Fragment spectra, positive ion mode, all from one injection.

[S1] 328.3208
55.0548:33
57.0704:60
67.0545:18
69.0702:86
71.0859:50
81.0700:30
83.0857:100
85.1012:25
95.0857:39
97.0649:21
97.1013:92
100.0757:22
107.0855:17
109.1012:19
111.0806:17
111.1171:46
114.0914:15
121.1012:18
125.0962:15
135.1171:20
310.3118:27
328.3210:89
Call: Composition C20H42NO2+; not identified further. Class: Fatty Acyls. Retention time: 8.5 min.

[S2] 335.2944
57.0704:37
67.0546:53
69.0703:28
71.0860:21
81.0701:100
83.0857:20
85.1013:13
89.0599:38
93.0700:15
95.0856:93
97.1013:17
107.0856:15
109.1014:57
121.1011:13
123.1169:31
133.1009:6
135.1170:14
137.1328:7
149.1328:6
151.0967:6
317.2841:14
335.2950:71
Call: Assigned ions: 109.1014 C8H13+, 95.0856 C7H11+, 81.0701 C6H9+, 67.0546 C5H7+. Composition C22H39O2+; not identified further. Retention time: 7.6 min.

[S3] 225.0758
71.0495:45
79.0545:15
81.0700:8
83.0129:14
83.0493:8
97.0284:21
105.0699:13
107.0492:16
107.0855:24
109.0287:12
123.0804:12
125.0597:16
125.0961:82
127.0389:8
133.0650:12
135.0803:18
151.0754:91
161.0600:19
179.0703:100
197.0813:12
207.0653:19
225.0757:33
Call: Composition C11H13O5+; not identified further. Retention time: 7.7 min.

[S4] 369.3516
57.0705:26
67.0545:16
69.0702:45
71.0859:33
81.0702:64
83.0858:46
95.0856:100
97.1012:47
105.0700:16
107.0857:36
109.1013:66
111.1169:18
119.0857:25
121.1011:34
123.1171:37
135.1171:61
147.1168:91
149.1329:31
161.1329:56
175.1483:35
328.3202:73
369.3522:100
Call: Composition C27H45+; not identified further. Retention time: 8.5 min.
Ranked candidates: Cholestan-3-One, CC(C)CCCC(C)C1CCC2C3CCC4CC(=O)CCC4(C)C3CCC12C as [M+H-H2O]+, p=18%; 5-beta-cholestan-3-beta,6-beta-diol, CC(C)CCCC(C)C1CCC2C3CC(O)C4CC(O)CCC4(C)C3CCC12C as [M+H-2H2O]+, p=7%; 5beta-cholestane-3alpha,7alpha-diol, CC(C)CCCC(C)C1CCC2C3C(O)CC4CC(O)CCC4(C)C3CCC12C as [M+H-2H2O]+, p=6%; 5alpha-Hydroxycholesterol, CC(C)CCCC(C)C1CCC2C3CCC4(O)CC(O)CCC4(C)C3CCC12C as [M+H-2H2O]+, p=6%; CC(C)CCCC(C)C1CCC2C3CCC4CC(O)CC(O)C4(C)C3CCC12C as [M+H-2H2O]+, p=5%; something else, p=58%

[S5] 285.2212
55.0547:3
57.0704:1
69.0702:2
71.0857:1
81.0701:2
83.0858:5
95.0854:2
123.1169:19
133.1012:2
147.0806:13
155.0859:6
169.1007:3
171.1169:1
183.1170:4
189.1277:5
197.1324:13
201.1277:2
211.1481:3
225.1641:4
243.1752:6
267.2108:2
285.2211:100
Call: Fragments: 197.1324 C15H17+, 155.0859 C12H11+, 147.0806 C10H11O+, 123.1169 C9H15+. Likely formula C20H28O ([M+H]+, ion C20H29O+). Class: Prenol lipids. Retention time: 7.9 min.
Ranked candidates for C20H28O [M+H]+: 7-Dehydroabietanone, CC(C)c1ccc2c(c1)C(=O)CC1C(C)(C)CCCC21C, p=49%; something else, p=51%

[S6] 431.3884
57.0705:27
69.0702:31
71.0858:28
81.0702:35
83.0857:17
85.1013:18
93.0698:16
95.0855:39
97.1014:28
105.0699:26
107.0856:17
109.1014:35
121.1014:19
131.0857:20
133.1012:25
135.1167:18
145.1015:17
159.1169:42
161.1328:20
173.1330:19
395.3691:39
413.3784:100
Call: Fragments: 413.3784 C29H49O+, 159.1169 C12H15+. Likely formula C29H50O2 ([M+H]+, ion C29H51O2+). Class: Steroids and steroid derivatives. Retention time: 8.6 min.
Ranked candidates for C29H50O2 [M+H]+: Stigmast-4-ene-3,6-diol, CCC(CCC(C)C1CCC2C3CC(O)C4=CC(O)CCC4(C)C3CCC12C)C(C)C, p=19%; CCC(CCC(C)C1CCC2C3CC4OC45CC(O)CCC5(C)C3CCC12C)C(C)C, p=4%; 24-Ethylcholest-14-ene-3,16-diol, CCC(CCC(C)C1C(O)C=C2C3CCC4CC(O)CCC4(C)C3CCC21C)C(C)C, p=4%; something else, p=73%

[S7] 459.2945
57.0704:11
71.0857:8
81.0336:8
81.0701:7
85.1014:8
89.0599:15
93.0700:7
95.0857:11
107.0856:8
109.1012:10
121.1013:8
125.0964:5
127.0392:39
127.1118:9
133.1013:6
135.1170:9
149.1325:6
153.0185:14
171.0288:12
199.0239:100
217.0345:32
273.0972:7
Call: Main product ions: 199.0239 C8H7O6+, 127.0392 C6H7O3+. Likely formula C24H42O8 ([M+H]+, ion C24H43O8+). Retention time: 8.1 min.
Ranked candidates for C24H42O8 [M+H]+: tetrabutyl butane-1,2,3,4-tetracarboxylate, CCCCOC(=O)CC(C(=O)OCCCC)C(CC(=O)OCCCC)C(=O)OCCCC, p=5%; tetrakis(2-methylpropyl) butane-1,2,3,4-tetracarboxylate, CC(C)COC(=O)CC(C(=O)OCC(C)C)C(CC(=O)OCC(C)C)C(=O)OCC(C)C, p=5%; something else, p=90%

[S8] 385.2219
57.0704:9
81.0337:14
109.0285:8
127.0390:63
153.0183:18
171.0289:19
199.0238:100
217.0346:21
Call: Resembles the [M+H]+ spectrum of Dodecyl gallate (CCCCCCCCCCCCOC(=O)c1cc(O)c(O)c(O)c1, m/z 339.2166); the precursor differs by +CH2O2. So [M+H]+ of C20H32O7. The formula is firmer than the structure. Retention time: 8.1 min.

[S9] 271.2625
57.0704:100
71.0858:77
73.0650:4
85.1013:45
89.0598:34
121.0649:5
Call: Fragments: 71.0858 C5H11+, 57.0704 C4H9+. Likely formula C17H34O2 ([M+H]+, ion C17H35O2+). Retention time: 7.2 min.

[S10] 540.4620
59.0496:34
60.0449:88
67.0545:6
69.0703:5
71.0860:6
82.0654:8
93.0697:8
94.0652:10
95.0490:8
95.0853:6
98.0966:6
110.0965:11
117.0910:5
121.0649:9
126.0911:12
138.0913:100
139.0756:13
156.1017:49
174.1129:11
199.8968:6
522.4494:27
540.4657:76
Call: Fragment formulas: 156.1017 C8H14NO2+, 138.0913 C8H12NO+, 60.0449 C2H6NO+. C32H62NO5+ fits the precursor and fragments; [M+H]+ of C32H61NO5. Structure not assigned. Retention time: 9.2 min.

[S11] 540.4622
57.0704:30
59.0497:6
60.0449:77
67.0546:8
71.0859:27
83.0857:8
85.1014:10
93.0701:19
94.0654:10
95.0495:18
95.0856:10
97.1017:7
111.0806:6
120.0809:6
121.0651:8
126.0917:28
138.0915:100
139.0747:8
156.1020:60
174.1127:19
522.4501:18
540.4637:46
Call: Main product ions: 138.0915 C8H12NO+, 60.0449 C2H6NO+. Ion C32H62NO5+; neutral C32H61NO5, RDBE 3; structure open. Retention time: 8.6 min.

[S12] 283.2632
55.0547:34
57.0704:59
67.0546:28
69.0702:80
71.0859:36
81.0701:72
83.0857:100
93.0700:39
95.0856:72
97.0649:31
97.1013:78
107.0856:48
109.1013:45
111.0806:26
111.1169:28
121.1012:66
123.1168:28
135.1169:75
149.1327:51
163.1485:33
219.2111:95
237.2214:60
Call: Fragment formulas: 219.2111 C16H27+, 83.0857 C6H11+. Tentative: FA 18:1 (C18H34O2, [M+H]+). Retention time: 7.9 min.

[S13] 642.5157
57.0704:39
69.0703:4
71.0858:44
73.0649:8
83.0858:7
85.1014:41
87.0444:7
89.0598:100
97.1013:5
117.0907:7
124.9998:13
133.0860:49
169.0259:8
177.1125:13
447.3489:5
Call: Fragments: 133.0860 C6H13O3+, 89.0598 C4H9O2+, 85.1014 C6H13+, 71.0858 C5H11+. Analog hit: Polidocanol | CCCCCCCCCCCCOCCOCCOCCOCCOCCOCCOCCOCCOCCO | [M+NH4]+ | delta +42.0470 | +C3H6. Ion C33H72NO10+, neutral C33H68O10. Suggests C3H6 more (longer chain). Treat the relationship as a lead only. Retention time: 8.2 min.

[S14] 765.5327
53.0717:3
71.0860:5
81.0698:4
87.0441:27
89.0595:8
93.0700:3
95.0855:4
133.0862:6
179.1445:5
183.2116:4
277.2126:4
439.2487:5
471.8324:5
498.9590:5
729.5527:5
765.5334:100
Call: Likely formula C38H78O13 ([M+Na]+, ion C38H78NaO13+). Another ion of the same compound would help confirm this. Retention time: 7.4 min.

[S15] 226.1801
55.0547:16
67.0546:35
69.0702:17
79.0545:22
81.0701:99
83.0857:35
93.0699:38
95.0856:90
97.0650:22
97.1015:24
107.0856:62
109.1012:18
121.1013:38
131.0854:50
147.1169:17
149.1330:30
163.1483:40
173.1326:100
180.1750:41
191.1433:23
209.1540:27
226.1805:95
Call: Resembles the [M+H-H2O]+ spectrum of Brassylic acid (O=C(O)CCCCCCCCCCCC(=O)O, m/z 227.1642); the precursor differs by +HN -O. Ion formula C13H24NO2+. Probably O replaced by NH (such as acid to amide); the site is not known. Treat the relationship as a lead only. Retention time: 8.2 min.

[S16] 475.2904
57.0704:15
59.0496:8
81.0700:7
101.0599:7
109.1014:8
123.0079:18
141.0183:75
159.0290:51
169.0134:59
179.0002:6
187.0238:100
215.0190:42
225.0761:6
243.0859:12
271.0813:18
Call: Assigned ions: 187.0238 C7H7O6+, 169.0134 C7H5O5+, 159.0290 C6H7O5+, 141.0183 C6H5O4+. Likely formula C24H42O9 ([M+H]+, ion C24H43O9+). Retention time: 7.5 min.

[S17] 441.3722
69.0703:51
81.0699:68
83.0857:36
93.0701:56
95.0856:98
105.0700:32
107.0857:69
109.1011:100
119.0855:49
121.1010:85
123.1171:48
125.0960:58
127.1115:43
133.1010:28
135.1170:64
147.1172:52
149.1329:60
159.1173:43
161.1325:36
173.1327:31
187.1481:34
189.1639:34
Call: Assigned ions: 109.1011 C8H13+, 95.0856 C7H11+. Composition C30H49O2+; not identified further. Class: Prenol lipids. Retention time: 7.7 min.

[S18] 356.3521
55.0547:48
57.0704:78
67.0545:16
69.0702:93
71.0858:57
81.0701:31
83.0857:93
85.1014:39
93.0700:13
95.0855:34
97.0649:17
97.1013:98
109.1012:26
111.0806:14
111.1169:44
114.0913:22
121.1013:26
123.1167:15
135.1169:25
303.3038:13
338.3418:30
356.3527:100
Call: Likely formula C22H45NO2 ([M+H]+, ion C22H46NO2+). Retention time: 9.1 min.

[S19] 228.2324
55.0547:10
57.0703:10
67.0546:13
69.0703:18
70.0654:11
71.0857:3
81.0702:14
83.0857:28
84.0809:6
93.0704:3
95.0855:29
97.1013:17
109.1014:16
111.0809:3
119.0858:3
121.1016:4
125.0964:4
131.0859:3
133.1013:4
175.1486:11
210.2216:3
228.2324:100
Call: Likely formula C14H29NO ([M+H]+, ion C14H30NO+). Retention time: 7.9 min.

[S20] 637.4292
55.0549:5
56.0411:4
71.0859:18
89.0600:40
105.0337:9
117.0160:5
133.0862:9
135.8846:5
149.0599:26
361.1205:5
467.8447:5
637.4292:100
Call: Likely formula C34H62O9 ([M+Na]+, ion C34H62NaO9+). Another ion of the same compound would help confirm this. Retention time: 7.7 min.

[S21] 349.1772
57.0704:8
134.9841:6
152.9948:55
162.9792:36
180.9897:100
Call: Composition C16H30O6P+; not identified further. Another ion of the same compound would help confirm this. Retention time: 7.3 min.

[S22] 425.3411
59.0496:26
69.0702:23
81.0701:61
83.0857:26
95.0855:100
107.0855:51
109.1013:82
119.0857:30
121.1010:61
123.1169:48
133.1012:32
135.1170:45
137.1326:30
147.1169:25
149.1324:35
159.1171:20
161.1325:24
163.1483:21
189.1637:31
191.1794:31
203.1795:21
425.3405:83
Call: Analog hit: Katonic acid methyl ester | COC(=O)C1(C)CCC2(C)CCC3(C)C(=CCC4C5(C)CCC(O)C(C)(C)C5CCC43C)C2C1 | [M+H-H2O]+ | delta -28.0313 | -C2H4. That gives C29H45O2+. The scaffold is a hypothesis. Retention time: 8.8 min.

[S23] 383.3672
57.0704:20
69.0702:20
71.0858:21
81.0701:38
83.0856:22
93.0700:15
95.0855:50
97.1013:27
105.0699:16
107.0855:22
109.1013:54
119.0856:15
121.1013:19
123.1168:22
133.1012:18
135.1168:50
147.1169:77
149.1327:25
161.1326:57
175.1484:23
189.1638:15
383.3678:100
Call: Composition C28H47+; not identified further. Retention time: 8.7 min.
Ranked candidates: Campesterol, CC(C)C(C)CCC(C)C1CCC2C3CC=C4CC(O)CCC4(C)C3CCC12C as [M+H-H2O]+, p=26%; 6alpha-hydroxycampestanol, CC(C)C(C)CCC(C)C1CCC2C3CC(O)C4CC(O)CCC4(C)C3CCC12C as [M+H-2H2O]+, p=4%; something else, p=70%

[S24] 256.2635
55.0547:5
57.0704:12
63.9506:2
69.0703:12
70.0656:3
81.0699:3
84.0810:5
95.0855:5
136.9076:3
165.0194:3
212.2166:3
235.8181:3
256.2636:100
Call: Main product ions: 69.0703 C5H9+, 57.0704 C4H9+, 55.0547 C4H7+. Likely formula C16H33NO ([M+H]+, ion C16H34NO+). Retention time: 8.6 min.

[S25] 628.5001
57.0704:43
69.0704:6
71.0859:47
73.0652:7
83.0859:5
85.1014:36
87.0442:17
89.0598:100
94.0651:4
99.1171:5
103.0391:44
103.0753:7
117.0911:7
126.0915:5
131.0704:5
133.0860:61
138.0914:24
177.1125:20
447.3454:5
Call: Peaks explained: 133.0860 C6H13O3+, 103.0391 C4H7O3+, 89.0598 C4H9O2+, 85.1014 C6H13+, 71.0859 C5H11+, 57.0704 C4H9+. Composition C32H70NO10+; not identified further. Retention time: 7.3 min.

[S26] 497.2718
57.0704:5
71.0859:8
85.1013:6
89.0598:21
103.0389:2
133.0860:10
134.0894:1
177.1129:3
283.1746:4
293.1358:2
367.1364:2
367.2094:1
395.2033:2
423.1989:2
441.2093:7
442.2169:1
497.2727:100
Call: Likely formula C24H42O9 ([M+Na]+, ion C24H42NaO9+). Retention time: 7.5 min.

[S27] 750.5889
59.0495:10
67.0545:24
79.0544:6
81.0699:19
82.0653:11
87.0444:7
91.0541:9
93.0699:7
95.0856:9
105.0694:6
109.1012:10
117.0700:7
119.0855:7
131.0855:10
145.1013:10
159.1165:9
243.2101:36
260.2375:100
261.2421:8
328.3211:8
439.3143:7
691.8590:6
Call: Main product ions: 260.2375 C18H30N+, 243.2101 C18H27+, 145.1013 C11H13+, 82.0653 C5H8N+, 81.0699 C6H9+, 67.0545 C5H7+. Composition C44H80NO8+; not identified further. Retention time: 9.3 min.

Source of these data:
Acquired on: Q Exactive
Study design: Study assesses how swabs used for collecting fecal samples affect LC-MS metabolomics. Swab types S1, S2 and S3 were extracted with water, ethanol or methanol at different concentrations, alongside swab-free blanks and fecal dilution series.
Run type: blank
Method: C18 RP-UHPLC Q Exactive positive
Title: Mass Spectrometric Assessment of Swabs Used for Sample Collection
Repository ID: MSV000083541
